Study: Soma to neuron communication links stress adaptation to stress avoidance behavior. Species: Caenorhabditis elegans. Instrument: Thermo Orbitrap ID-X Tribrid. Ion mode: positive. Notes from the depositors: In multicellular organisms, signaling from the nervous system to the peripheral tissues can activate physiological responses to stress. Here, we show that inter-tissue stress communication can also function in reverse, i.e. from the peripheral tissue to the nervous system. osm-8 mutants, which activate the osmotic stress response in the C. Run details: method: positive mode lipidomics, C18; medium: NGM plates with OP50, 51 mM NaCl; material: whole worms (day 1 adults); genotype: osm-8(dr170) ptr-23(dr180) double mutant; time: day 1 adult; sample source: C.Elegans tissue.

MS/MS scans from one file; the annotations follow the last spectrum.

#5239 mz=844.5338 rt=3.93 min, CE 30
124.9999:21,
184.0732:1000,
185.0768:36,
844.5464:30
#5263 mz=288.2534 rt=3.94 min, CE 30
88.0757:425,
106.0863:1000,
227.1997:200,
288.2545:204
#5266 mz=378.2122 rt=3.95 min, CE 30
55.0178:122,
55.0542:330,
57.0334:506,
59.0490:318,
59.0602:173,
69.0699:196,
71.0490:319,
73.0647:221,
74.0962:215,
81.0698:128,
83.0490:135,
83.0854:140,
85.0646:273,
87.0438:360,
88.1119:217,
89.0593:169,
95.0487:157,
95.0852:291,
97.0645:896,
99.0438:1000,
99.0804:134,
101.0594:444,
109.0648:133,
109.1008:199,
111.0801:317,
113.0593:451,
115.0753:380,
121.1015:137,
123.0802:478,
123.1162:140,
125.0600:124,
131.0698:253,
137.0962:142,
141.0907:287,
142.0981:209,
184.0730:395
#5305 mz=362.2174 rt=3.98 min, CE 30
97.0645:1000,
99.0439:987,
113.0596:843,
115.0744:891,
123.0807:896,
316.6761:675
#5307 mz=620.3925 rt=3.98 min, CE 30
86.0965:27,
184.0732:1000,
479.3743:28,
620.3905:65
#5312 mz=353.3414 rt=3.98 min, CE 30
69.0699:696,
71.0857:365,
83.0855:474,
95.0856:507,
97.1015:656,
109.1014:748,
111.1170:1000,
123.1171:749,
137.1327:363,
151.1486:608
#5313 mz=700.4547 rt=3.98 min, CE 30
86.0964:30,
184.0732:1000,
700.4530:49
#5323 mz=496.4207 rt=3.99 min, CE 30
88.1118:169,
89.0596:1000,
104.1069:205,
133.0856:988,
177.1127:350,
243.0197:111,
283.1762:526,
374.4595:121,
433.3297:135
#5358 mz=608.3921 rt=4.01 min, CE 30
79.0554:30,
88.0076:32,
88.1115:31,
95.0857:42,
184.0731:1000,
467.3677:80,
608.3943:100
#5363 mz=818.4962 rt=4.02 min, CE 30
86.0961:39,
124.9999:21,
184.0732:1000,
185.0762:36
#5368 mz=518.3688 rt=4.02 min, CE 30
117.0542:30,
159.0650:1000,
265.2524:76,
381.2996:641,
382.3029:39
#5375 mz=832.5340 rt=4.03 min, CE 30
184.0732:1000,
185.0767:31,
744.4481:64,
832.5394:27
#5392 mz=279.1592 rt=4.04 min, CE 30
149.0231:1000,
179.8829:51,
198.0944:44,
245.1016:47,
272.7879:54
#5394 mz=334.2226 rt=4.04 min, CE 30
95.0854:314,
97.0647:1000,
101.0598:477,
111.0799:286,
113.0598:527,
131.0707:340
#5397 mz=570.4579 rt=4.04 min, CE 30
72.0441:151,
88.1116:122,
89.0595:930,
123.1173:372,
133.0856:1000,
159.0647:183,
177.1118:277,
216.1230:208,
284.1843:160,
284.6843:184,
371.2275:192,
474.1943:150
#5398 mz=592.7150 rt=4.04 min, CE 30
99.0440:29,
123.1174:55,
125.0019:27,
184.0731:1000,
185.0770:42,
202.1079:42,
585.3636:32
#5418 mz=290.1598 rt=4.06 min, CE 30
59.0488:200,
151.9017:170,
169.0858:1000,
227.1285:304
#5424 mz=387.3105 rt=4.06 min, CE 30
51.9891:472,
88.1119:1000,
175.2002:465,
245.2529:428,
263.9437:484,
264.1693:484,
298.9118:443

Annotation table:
5239 (844.5338): Unassigned.
5263 (288.2534): Lauryl diethanolamide, CCCCCCCCCCCC(=O)N(CCO)CCO or a close isomer (C16H33NO3, [M+H]+). Class: Fatty Acyls.
Assigned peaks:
288.2545 precursor
227.1997 C14H27O2+
106.0863 C4H12NO2+
88.0757 C4H10NO+
Candidates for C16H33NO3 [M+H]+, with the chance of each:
Lauryl diethanolamide, CCCCCCCCCCCC(=O)N(CCO)CCO, p=16%
none of these, p=84%
5266 (378.2122): Level 4: C17H32NO8+.
Assigned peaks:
184.0730 C9H12O4+•
141.0907 C8H13O2+
137.0962 C9H13O+
131.0698 C6H11O3+
125.0600 C7H9O2+
123.1162 C9H15+
123.0802 C8H11O+
121.1015 C9H13+
115.0753 C6H11O2+
113.0593 C6H9O2+
111.0801 C7H11O+
109.1008 C8H13+
109.0648 C7H9O+
101.0594 C5H9O2+
99.0804 C6H11O+
99.0438 C5H7O2+
97.0645 C6H9O+
95.0852 C7H11+
95.0487 C6H7O+
89.0593 C4H9O2+
87.0438 C4H7O2+
85.0646 C5H9O+
83.0854 C6H11+
83.0490 C5H7O+
81.0698 C6H9+
73.0647 C4H9O+
71.0490 C4H7O+
69.0699 C5H9+
59.0490 C3H7O+
57.0334 C3H5O+
55.0542 C4H7+
55.0178 C3H3O+
5305 (362.2174): The ion is C17H32NO7+. (p = 0.97).
Assigned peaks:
123.0807 C8H11O+
115.0744 C6H11O2+
113.0596 C6H9O2+
99.0439 C5H7O2+
97.0645 C6H9O+
Candidates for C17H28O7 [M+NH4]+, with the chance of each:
[6-oxo-6-(2-prop-2-enoyloxyethoxy)hexyl] 6-hydroxyhexanoate, C=CC(=O)OCCOC(=O)CCCCCOC(=O)CCCCCO, p=11%
C=CC(=O)OCCCOC(C1COC(C)(C)O1)C1COC(C)(C)O1, p=4%
none of these, p=85%
5307 (620.3925): The ion is C31H59NO9P+. Class: Glycerophospholipids.
Assigned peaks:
620.3905 precursor
184.0732 C5H15NO4P+
5312 (353.3414): Ion C23H45O2+, likely [M+H]+ of C23H44O2; structure open.
Assigned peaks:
151.1486 C11H19+
137.1327 C10H17+
123.1171 C9H15+
111.1170 C8H15+
109.1014 C8H13+
97.1015 C7H13+
95.0856 C7H11+
83.0855 C6H11+
71.0857 C5H11+
69.0699 C5H9+
5313 (700.4547): Not annotated.
5323 (496.4207): The ion is C26H58NO7+. (p = 0.92)
5358 (608.3921): The ion is C30H59NO9P+. Class: Glycerophospholipids. (p = 0.95).
Assigned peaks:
608.3943 precursor
184.0731 C5H15NO4P+
95.0857 C7H11+
5363 (818.4962): The ion is C43H74NNaO10P+. Another ion of the same compound would help confirm this.
5368 (518.3688): The ion is C27H52NO8+. (p = 1.00).
Assigned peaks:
381.2996 C23H41O4+
265.2524 C18H33O+
159.0650 C7H11O4+
5375 (832.5340): Not annotated.
5392 (279.1592): The ion is C16H23O4+. Class: Benzene and substituted derivatives. (p = 0.92).
Assigned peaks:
149.0231 C8H5O3+
Candidates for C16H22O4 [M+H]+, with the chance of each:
Dibutyl phthalate, CCCCOC(=O)c1ccccc1C(=O)OCCCC, p=26%
Octyl hydrogen phthalate, CCCCCCCCOC(=O)c1ccccc1C(=O)O, p=5%
Diisobutyl phthalate, CC(C)COC(=O)c1ccccc1C(=O)OCC(C)C, p=5%
none of these, p=64%
5394 (334.2226): The ion is C16H32NO6+. (p = 0.95).
Assigned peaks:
131.0707 C6H11O3+
113.0598 C6H9O2+
111.0799 C7H11O+
101.0598 C5H9O2+
97.0647 C6H9O+
95.0854 C7H11+
5397 (570.4579): The ion is C29H64NO9+. Class: Organooxygen compounds. (p = 0.97).
Assigned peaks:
371.2275 C16H35O9+
284.1843 C15H26NO4+
216.1230 C10H18NO4+
177.1118 C8H17O4+
159.0647 C7H11O4+
133.0856 C6H13O3+
123.1173 C9H15+
89.0595 C4H9O2+
5398 (592.7150): Unknown.
5418 (290.1598): The ion is C13H24NO6+. (p = 0.95).
Assigned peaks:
169.0858 C9H13O3+
59.0488 C3H7O+
5424 (387.3105): Unknown.
